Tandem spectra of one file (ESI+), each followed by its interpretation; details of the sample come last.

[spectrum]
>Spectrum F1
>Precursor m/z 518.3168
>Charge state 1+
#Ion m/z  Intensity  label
86.1017  4.0
104.1104  31.8
125.0032  5.5
146.9843  16.2  C4H4O4P+
184.0748  100.0
185.0805  3.3
258.1105  3.2
313.2717  13.7
314.2681  3.8
459.2468  19.1  C21H41NaO7P+ (loss of C3H9N)
460.2486  6.1
Annotation: Composition C24H50NNaO7P+; not identified further. Likely class: Glycerophospholipids. (p = 1.00). Retention 6.7 min.

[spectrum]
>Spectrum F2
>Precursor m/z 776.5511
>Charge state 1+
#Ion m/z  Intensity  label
86.0979  9.0
103.0767  9.7  C5H11O2+
119.0928  13.7
133.0918  10.9
145.1100  9.3
146.9839  70.3  C4H4O4P+
147.1102  8.9
184.0744  100.0
191.1233  12.9
213.1084  10.7
373.2215  8.9
385.2730  57.0
386.2791  10.7
392.2871  16.6
441.2324  8.3
575.5125  12.3
597.4838  36.5
721.4750  47.6
Annotation: Composition C45H79NO7P+; not identified further. Likely class: Glycerophospholipids. (p = 0.94). Retention 9.0 min.

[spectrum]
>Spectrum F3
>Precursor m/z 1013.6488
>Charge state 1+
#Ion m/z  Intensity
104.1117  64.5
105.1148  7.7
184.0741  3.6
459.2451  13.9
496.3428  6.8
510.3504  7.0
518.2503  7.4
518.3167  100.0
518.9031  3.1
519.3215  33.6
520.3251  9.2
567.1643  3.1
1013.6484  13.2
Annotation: Composition C48H100N2NaO14P2+; not identified further. Likely class: Glycerophospholipids. (p = 0.99). Retention 6.6 min.

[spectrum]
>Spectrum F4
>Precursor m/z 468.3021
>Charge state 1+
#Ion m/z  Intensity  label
86.1009  8.9
104.1108  30.2
125.0034  11.4
184.0749  100.0
185.0727  6.4
285.2437  10.3  C17H33O3+ (loss of C5H14NO4P)
298.8219  3.1
Annotation: Composition C22H47NO7P+; not identified further. Likely class: Glycerophospholipids. (p = 1.00). Retention 6.0 min.

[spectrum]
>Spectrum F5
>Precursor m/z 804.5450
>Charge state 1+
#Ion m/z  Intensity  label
117.0751  3.7
117.0973  3.6
146.9829  11.2
184.0740  100.0
185.0767  3.5
205.1402  4.1
621.4791  10.3
622.4458  3.4
745.4838  5.2  C43H70O8P+ (loss of C3H9N)
747.4984  3.1
Annotation: [M+H]+ of PC 38:7, C46H78NO8P. (p = 0.91). Retention 8.2 min.

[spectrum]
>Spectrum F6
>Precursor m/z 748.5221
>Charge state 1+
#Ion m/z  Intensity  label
95.0909  7.4
147.1013  5.8  C7H15O3+
164.0134  10.9
177.1169  9.0
178.1139  6.4
184.0739  100.0
185.0754  6.5
213.1092  10.4
270.9794  6.9
359.2628  9.4
361.2698  8.1
362.2698  6.3  C22H36NO3+
363.2881  8.5  C23H39O3+
385.2786  6.6
511.3449  6.0
605.5396  6.0
607.5033  8.6
705.4746  8.2
Annotation: Tentative composition C43H75NO7P+. Likely class: Glycerophospholipids. (p = 0.76). Retention 9.0 min.

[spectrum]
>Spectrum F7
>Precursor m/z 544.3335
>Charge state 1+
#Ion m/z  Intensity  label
86.1038  3.3
98.9898  6.7
104.1117  17.6
125.0012  9.3
135.1166  4.4  C10H15+
146.9839  22.4  C4H4O4P+
184.0744  100.0
185.0760  8.9
203.1798  5.2  C15H23+
339.2919  14.1  C21H39O3+
340.2848  3.2
483.2453  5.4
485.2604  4.8
Annotation: Composition C26H52NNaO7P+; not identified further. Likely class: Glycerophospholipids. (p = 0.95). Retention 6.6 min.

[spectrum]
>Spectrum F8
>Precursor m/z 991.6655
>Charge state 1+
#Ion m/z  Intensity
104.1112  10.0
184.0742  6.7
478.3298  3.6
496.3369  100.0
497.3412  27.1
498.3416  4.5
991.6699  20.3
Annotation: Composition C48H101N2O14P2+; not identified further. Likely class: Glycerophospholipids. (p = 0.98). Retention 6.6 min.

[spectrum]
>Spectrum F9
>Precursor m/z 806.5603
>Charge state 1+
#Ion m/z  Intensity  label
146.9837  28.0  C4H4O4P+
184.0742  100.0
185.0769  4.2
623.4987  18.1
624.4985  4.5
625.5083  4.6
627.4612  5.3
747.4859  9.6
748.4950  4.5  C42H71NO8P+ (loss of C4H10)
749.5013  4.5
751.4568  4.9
806.5631  15.0  C46H81NO8P+ precursor
Annotation: Likely formula C46H80NO8P ([M+H]+, ion C46H81NO8P+). Likely class: Glycerophospholipids. (p = 0.93). Retention 9.3 min.

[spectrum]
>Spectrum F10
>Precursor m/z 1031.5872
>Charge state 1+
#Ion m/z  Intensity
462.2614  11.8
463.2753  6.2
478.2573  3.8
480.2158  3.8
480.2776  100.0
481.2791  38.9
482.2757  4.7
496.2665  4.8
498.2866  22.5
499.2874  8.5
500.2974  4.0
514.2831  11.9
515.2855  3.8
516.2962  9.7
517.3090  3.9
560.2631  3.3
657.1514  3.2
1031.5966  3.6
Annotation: Composition C52H91N2O14S2+; not identified further. Likely class: Steroids and steroid derivatives. (p = 1.00). Retention 4.3 min.
Candidates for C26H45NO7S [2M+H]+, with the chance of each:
- 30% taurohyocholic acid, CC(CCC(=O)NCCS(=O)(=O)O)C1CCC2C3C(O)C(O)C4CC(O)CCC4(C)C3CCC12C
- 70% none of these

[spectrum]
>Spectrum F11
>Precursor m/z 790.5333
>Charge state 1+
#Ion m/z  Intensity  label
86.1010  9.9
104.1125  4.9
120.9682  8.8  C2H2O4P+
146.9881  8.0
164.0112  19.2  C4H7NO4P+
184.0745  100.0
185.0789  10.9
226.9453  7.6
450.9801  4.6
592.2139  3.6
627.5217  5.3
649.5099  18.6
650.5016  4.4
651.5319  13.4
742.5003  3.8
747.0906  3.7
788.5058  5.5
790.5297  17.9
Annotation: Tentative composition C45H77NO8P+. Likely class: Glycerophospholipids. (p = 0.80). Retention 10.1 min.

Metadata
Sample origin: Mus musculus
Acquired on: maXis 4G
Preparation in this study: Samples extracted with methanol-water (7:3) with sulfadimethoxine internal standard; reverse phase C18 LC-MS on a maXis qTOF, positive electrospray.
Run details: material: blood; extract: methanol-water (7:3); treatment: PLT bile acid gavage
Study: Bile acids gavage experiment
